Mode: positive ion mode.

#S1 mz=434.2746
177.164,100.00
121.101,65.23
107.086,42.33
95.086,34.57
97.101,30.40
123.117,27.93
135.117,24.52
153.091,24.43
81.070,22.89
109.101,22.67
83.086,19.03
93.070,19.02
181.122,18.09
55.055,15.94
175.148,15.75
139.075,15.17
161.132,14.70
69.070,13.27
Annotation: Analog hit: 2-[2-[(Z)-pent-2-enyl]-3-[3,4,5-trihydroxy-6-(hydroxymethyl)oxan-2-yl]oxycyclopentyl]acetic acid | CCC=CCC1C(CC(=O)O)CCC1OC1OC(CO)C(O)C(O)C1O | [M+NH4]+ | delta +42.0470 | +C3H6. (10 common, 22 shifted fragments) So [M+NH4]+ of C21H36O8. The formula is firmer than the structure. Retention 3.8 min.
Peak formulas, by exact mass: 69.070: C5H9+; 81.070: C6H9+; 93.070: C7H9+; 95.086: C7H11+; 107.086: C8H11+; 109.101: C8H13+; 121.101: C9H13+; 123.117: C9H15+; 135.117: C10H15+; 139.075: C8H11O2+; 153.091: C9H13O2+; 161.132: C12H17+; 175.148: C13H19+; 177.164: C13H21+; 181.122: C11H17O2+

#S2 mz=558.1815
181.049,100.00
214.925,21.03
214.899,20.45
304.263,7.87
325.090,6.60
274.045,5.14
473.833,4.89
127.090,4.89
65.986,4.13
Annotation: Ion C24H32NO14+, likely [M+NH4]+ of C24H28O14; structure open. Likely class: Tannins. Confidence 0.99. Retention 2.1 min.
Structure candidates for C24H28O14 [M+NH4]+, most likely first: COc1cc(C(=O)OCC2OC(Oc3c(OC)cc(C(=O)O)cc3OC)C(O)C(O)C2O)cc(OC)c1O: 0.10; COc1cc(C(=O)OCC2OC(OC(=O)c3cc(OC)c(O)c(OC)c3)C(O)C(O)C2O)cc(OC)c1O: 0.08; something else: 0.82
Peak formulas, by exact mass: 181.049: C9H9O4+

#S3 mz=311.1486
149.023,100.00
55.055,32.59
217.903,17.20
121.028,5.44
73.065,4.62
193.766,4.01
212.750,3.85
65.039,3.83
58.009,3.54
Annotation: Ion C16H23O6+, likely [M+H]+ of C16H22O6; structure open. Likely class: Benzene and substituted derivatives. Confidence 0.98. Retention 3.5 min.
Structure candidates for C16H22O6 [M+H]+, most likely first: bis(2-hydroxybutyl) benzene-1,2-dicarboxylate, CCC(O)COC(=O)c1ccccc1C(=O)OCC(O)CC: 0.15; bis(3-hydroxybutyl) benzene-1,2-dicarboxylate, CC(O)CCOC(=O)c1ccccc1C(=O)OCCC(C)O: 0.14; bis(4-hydroxybutyl) benzene-1,2-dicarboxylate, O=C(OCCCCO)c1ccccc1C(=O)OCCCCO: 0.09; bis(3-hydroxy-2-methylpropyl) benzene-1,2-dicarboxylate, CC(CO)COC(=O)c1ccccc1C(=O)OCC(C)CO: 0.06; something else: 0.56
Peak formulas, by exact mass: 55.055: C4H7+; 73.065: C4H9O+; 121.028: C7H5O2+ (C9H18O4 lost); 149.023: C8H5O3+ (C8H18O3 lost)

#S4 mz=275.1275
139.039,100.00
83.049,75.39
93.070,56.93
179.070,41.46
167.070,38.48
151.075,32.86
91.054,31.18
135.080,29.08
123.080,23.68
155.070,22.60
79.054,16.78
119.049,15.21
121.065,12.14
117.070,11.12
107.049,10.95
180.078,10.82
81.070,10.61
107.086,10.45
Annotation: The ion is C16H19O4+. Confidence 1.00. Retention 4.0 min.
Peak formulas, by exact mass: 79.054: C6H7+ (C10H12O4 lost); 81.070: C6H9+ (C10H10O4 lost); 83.049: C5H7O+ (C11H12O3 lost); 91.054: C7H7+ (C9H12O4 lost); 93.070: C7H9+ (C9H10O4 lost); 107.049: C7H7O+ (C9H12O3 lost); 107.086: C8H11+ (C8H8O4 lost); 117.070: C9H9+ (C7H10O4 lost); 119.049: C8H7O+ (C8H12O3 lost); 121.065: C8H9O+ (C8H10O3 lost); 123.080: C8H11O+ (C8H8O3 lost); 135.080: C9H11O+ (C7H8O3 lost); 139.039: C7H7O3+ (C9H12O lost); 151.075: C9H11O2+ (C7H8O2 lost); 155.070: C8H11O3+ (C8H8O lost); 167.070: C9H11O3+ (C7H8O lost); 179.070: C10H11O3+ (C6H8O lost); 180.078: C10H12O3+•

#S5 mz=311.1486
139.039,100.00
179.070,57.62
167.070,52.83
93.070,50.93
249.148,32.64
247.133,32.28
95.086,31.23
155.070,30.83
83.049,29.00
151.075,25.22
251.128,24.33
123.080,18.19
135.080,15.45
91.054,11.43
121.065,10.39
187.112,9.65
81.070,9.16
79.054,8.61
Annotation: The ion is C16H23O6+. Confidence 1.00. Retention 4.0 min.
Peak formulas, by exact mass: 79.054: C6H7+; 81.070: C6H9+; 83.049: C5H7O+; 91.054: C7H7+; 93.070: C7H9+; 95.086: C7H11+; 121.065: C8H9O+ (C8H14O5 lost); 123.080: C8H11O+ (C8H12O5 lost); 135.080: C9H11O+ (C7H12O5 lost); 139.039: C7H7O3+ (C9H16O3 lost); 151.075: C9H11O2+ (C7H12O4 lost); 155.070: C8H11O3+ (C8H12O3 lost); 167.070: C9H11O3+ (C7H12O3 lost); 179.070: C10H11O3+ (C6H12O3 lost); 187.112: C13H15O+ (C3H8O5 lost); 247.133: C15H19O3+ (CH2O2 + H2O lost); 249.148: C15H21O3+ (CH2O3 lost); 251.128: C14H19O4+ (C2H4O2 lost)

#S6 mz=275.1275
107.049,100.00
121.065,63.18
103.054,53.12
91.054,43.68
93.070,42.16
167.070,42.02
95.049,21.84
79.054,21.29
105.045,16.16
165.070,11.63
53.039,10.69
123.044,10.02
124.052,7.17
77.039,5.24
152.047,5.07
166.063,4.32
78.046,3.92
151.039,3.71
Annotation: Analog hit: batatasin III | COc1cc(O)cc(CCc2cccc(O)c2)c1 | [M+H]+ | delta +30.0106 | +CH2O. 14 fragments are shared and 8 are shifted. Formula C16H18O4, [M+H]+. The formula is firmer than the structure. Retention 4.7 min.
Peak formulas, by exact mass: 77.039: C6H5+ (C10H14O4 lost); 79.054: C6H7+ (C10H12O4 lost); 91.054: C7H7+ (C9H12O4 lost); 93.070: C7H9+ (C9H10O4 lost); 95.049: C6H7O+ (C10H12O3 lost); 103.054: C8H7+ (C8H12O4 lost); 107.049: C7H7O+ (C9H12O3 lost); 121.065: C8H9O+ (C8H10O3 lost); 123.044: C7H7O2+ (C9H12O2 lost); 151.039: C8H7O3+ (C8H12O lost); 165.070: C13H9+ (C3H10O4 lost); 167.070: C9H11O3+ (C7H8O lost)

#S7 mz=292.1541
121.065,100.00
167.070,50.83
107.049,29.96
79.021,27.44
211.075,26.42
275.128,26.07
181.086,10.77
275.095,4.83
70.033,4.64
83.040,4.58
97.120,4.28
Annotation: Ion C16H22NO4+, likely [M+NH4]+ of C16H18O4; structure open. Confidence 0.99. Retention 4.7 min.
Peak formulas, by exact mass: 107.049: C7H7O+ (C9H15NO3 lost); 121.065: C8H9O+ (C8H13NO3 lost); 167.070: C9H11O3+ (C7H11NO lost); 181.086: C10H13O3+ (C6H9NO lost); 211.075: C14H11O2+ (C2H11NO2 lost); 275.128: C16H19O4+ (NH3 lost)

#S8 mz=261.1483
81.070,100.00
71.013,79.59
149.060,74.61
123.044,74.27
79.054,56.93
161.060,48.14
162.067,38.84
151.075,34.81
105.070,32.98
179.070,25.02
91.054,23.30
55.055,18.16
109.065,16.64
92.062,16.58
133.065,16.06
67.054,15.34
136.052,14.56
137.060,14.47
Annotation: The ion is C16H21O3+. Confidence 0.99. Retention 3.1 min.
Peak formulas, by exact mass: 55.055: C4H7+; 67.054: C5H7+ (C11H14O3 lost); 71.013: C3H3O2+ (C13H18O lost); 79.054: C6H7+ (C10H14O3 lost); 81.070: C6H9+ (C10H12O3 lost); 91.054: C7H7+ (C9H14O3 lost); 92.062: C7H8+•; 105.070: C8H9+ (C8H12O3 lost); 109.065: C7H9O+ (C9H12O2 lost); 123.044: C7H7O2+ (C9H14O lost); 133.065: C9H9O+ (C7H12O2 lost); 136.052: C8H8O2+•; 137.060: C8H9O2+ (C8H12O lost); 149.060: C9H9O2+ (C7H12O lost); 151.075: C9H11O2+ (C7H10O lost); 161.060: C10H9O2+ (C6H12O lost); 162.067: C10H10O2+•; 179.070: C10H11O3+ (C6H10 lost)

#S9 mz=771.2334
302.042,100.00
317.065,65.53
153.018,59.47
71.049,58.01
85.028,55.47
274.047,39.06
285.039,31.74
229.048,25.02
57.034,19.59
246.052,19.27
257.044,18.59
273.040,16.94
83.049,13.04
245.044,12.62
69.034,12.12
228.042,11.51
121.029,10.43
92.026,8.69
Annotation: The ion is C34H43O20+. Confidence 1.00. Retention 2.1 min.
Peak formulas, by exact mass: 57.034: C3H5O+; 69.034: C4H5O+; 71.049: C4H7O+; 83.049: C5H7O+; 85.028: C4H5O2+; 121.029: C7H5O2+; 153.018: C7H5O4+; 228.042: C13H8O4+•; 229.048: C13H9O4+; 245.044: C13H9O5+; 246.052: C13H10O5+•; 257.044: C14H9O5+; 273.040: C14H9O6+; 274.047: C14H10O6+•; 285.039: C15H9O6+; 302.042: C15H10O7+•; 317.065: C16H13O7+

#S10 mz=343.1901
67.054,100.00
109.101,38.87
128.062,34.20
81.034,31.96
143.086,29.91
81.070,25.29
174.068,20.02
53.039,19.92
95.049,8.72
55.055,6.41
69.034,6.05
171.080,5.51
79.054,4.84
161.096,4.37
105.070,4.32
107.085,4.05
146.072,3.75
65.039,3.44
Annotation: The ion is C21H27O4+. Likely class: Fatty Acyls. Confidence 1.00. Retention 6.1 min.
Peak formulas, by exact mass: 53.039: C4H5+; 55.055: C4H7+; 67.054: C5H7+; 69.034: C4H5O+; 79.054: C6H7+; 81.034: C5H5O+; 81.070: C6H9+; 95.049: C6H7O+; 105.070: C8H9+; 107.085: C8H11+; 109.101: C8H13+; 128.062: C10H8+•; 143.086: C11H11+; 161.096: C11H13O+ (C10H14O3 lost); 171.080: C12H11O+ (C9H16O3 lost); 174.068: C11H10O2+•

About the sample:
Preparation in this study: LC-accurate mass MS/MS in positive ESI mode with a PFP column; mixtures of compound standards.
Sample metadata: run type: standard; method: positive ESI, PFP column; material: mixture of reference compounds (metabolites and exposome chemicals)
Data set: 2022 CASMI Contest - Raw Data
Accession: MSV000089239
